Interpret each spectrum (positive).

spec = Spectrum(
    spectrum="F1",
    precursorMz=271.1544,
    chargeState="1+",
    msms=[(69.071, 144, "C5H9+"), (81.071, 226, "C6H9+"), (93.071, 247, "C7H9+"), (95.050, 204, "C6H7O+"), (95.086, 318, "C7H11+"), (97.065, 359, "C6H9O+"), (101.060, 226, "C5H9O2+"), (107.086, 296, "C8H11+"), (109.065, 174, "C7H9O+"), (109.102, 251, "C8H13+"), (111.081, 242, "C7H11O+"), (113.060, 470, "C6H9O2+"), (119.086, 191, "C9H11+"), (121.102, 252, "C9H13+"), (123.081, 999, "C8H11O+"), (123.117, 155, "C9H15+"), (133.102, 591, "C10H13+"), (135.081, 143, "C9H11O+"), (137.060, 164, "C8H9O2+"), (137.097, 338, "C9H13O+"), (147.117, 401, "C11H15+"), (151.112, 473, "C10H15O+"), (153.091, 217, "C9H13O2+"), (155.071, 144, "C8H11O3+"), (165.128, 199, "C11H17O+"), (175.112, 248, "C12H15O+"), (179.107, 159, "C11H15O2+"), (193.123, 423, "C12H17O2+"), (195.102, 613, "C11H15O3+"), (207.139, 177, "C13H19O2+"), (211.076, 225), (211.133, 198, "C12H19O3+"), (217.123, 164, "C14H17O2+"), (225.070, 448), (235.133, 202, "C14H19O3+"), (253.144, 164, "C14H21O4+")]
)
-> Ion formula C14H23O5+; adduct and structure open. Estimated probability 0.93. tR 746 s.

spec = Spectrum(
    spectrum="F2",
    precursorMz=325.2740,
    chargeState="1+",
    msms=[(57.071, 94, "C4H9+"), (67.055, 112, "C5H7+"), (69.071, 354, "C5H9+"), (81.071, 539, "C6H9+"), (83.086, 340, "C6H11+"), (85.066, 127), (93.071, 565, "C7H9+"), (95.050, 999, "C6H7O+"), (95.086, 493, "C7H11+"), (97.065, 124, "C6H9O+"), (97.102, 124, "C7H13+"), (105.070, 124, "C8H9+"), (107.086, 302, "C8H11+"), (109.065, 304, "C7H9O+"), (109.102, 386, "C8H13+"), (111.081, 201, "C7H11O+"), (111.117, 80), (119.086, 120, "C9H11+"), (121.102, 319, "C9H13+"), (123.081, 116, "C8H11O+"), (123.117, 290, "C9H15+"), (127.076, 164, "C7H11O2+"), (133.102, 188, "C10H13+"), (135.117, 231, "C10H15+"), (137.096, 90, "C9H13O+"), (137.133, 85), (139.112, 117, "C9H15O+"), (145.101, 90, "C11H13+"), (147.117, 115, "C11H15+"), (149.096, 110, "C10H13O+"), (149.133, 296, "C11H17+"), (151.112, 84, "C10H15O+"), (159.117, 98), (163.112, 160, "C11H15O+"), (273.185, 81), (289.181, 77)]
)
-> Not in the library, but it fragments like Chaulmoogric Acid (O=C(O)CCCCCCCCCCCCC1C=CCC1) offset by +44.0262 = +C2H4O. Ion C20H37O3+, neutral C20H36O3. The scaffold is a hypothesis. tR 747 s.

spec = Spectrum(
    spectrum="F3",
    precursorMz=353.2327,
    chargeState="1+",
    msms=[(81.071, 999, "C6H9+"), (85.066, 292, "C5H9O+"), (93.071, 363, "C7H9+"), (95.050, 288, "C6H7O+"), (95.086, 706, "C7H11+"), (97.066, 276, "C6H9O+"), (99.045, 287, "C5H7O2+"), (105.070, 285, "C8H9+"), (107.086, 472, "C8H11+"), (109.065, 465, "C7H9O+"), (109.102, 590, "C8H13+"), (111.081, 318, "C7H11O+"), (119.086, 313, "C9H11+"), (121.102, 560, "C9H13+"), (123.081, 705, "C8H11O+"), (123.117, 507, "C9H15+"), (125.097, 298, "C8H13O+"), (133.102, 352, "C10H13+"), (135.117, 313, "C10H15+"), (137.096, 510, "C9H13O+"), (139.112, 471, "C9H15O+"), (145.102, 356, "C11H13+"), (147.117, 312, "C11H15+"), (151.076, 277, "C9H11O2+"), (151.112, 283, "C10H15O+"), (153.091, 288, "C9H13O2+"), (157.102, 548, "C12H13+"), (159.117, 304, "C12H15+"), (169.086, 523, "C9H13O3+"), (175.149, 327, "C13H19+"), (211.148, 330), (238.062, 284), (299.202, 453, "C20H27O2+"), (317.176, 295), (317.212, 833, "C20H29O3+"), (335.225, 323)]
)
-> Likely formula C20H32O5 ([M+H]+, ion C20H33O5+). Estimated probability 0.81. tR 748 s.

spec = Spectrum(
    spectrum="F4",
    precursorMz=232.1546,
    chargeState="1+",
    msms=[(55.055, 54, "C4H7+"), (57.034, 34), (57.071, 54, "C4H9+"), (59.050, 49, "C3H7O+"), (67.055, 41, "C5H7+"), (69.071, 76, "C5H9+"), (70.066, 53), (71.050, 29), (79.055, 71, "C6H7+"), (81.071, 36), (88.076, 381), (93.071, 37), (95.086, 201, "C7H11+"), (97.065, 999, "C6H9O+"), (99.045, 265, "C5H7O2+"), (101.060, 114, "C5H9O2+"), (106.087, 630), (109.102, 112, "C8H13+"), (110.105, 32), (111.081, 46, "C7H11O+"), (115.076, 50, "C6H11O2+"), (121.102, 44, "C9H13+"), (123.081, 110, "C8H11O+"), (125.060, 32), (127.112, 27), (133.102, 26), (137.096, 105, "C9H13O+"), (138.100, 24), (139.075, 24), (151.112, 24), (155.107, 57, "C9H15O2+"), (156.110, 46), (157.086, 30), (171.138, 193, "C10H19O2+"), (186.092, 45), (214.181, 26)]
)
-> Ion formula C11H22NO4+; adduct and structure open. Estimated probability 0.99. tR 746 s.

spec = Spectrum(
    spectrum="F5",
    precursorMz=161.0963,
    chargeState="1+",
    msms=[(55.055, 14, "C4H7+"), (69.034, 13, "C4H5O+"), (69.071, 14, "C5H9+"), (79.055, 19, "C6H7+"), (81.071, 5), (87.045, 18), (91.055, 34, "C7H7+"), (93.071, 13, "C7H9+"), (97.065, 15, "C6H9O+"), (101.060, 26), (105.070, 143, "C8H9+"), (115.032, 9), (115.076, 5), (117.070, 23, "C9H9+"), (118.066, 20), (119.086, 50, "C9H11+"), (121.065, 19, "C8H9O+"), (125.060, 23), (128.062, 20, "C10H8+•"), (129.055, 17), (131.086, 9, "C10H11+"), (133.065, 92, "C9H9O+"), (133.102, 151, "C10H13+"), (143.086, 61, "C11H11+"), (146.073, 55, "C10H10O+•"), (161.096, 999, "precursor")]
)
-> Ion formula C11H13O+; adduct and structure open. Estimated probability 0.99. tR 746 s.

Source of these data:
Sample origin: Mus musculus
Instrument: Q-Exactive
Study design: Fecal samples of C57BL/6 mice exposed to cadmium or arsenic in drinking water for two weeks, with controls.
Method: nanoLC Q-Exactive positive DDA
Time: 2 weeks exposure
Medium: drinking water
Strain: C57BL/6
Material: feces
Title: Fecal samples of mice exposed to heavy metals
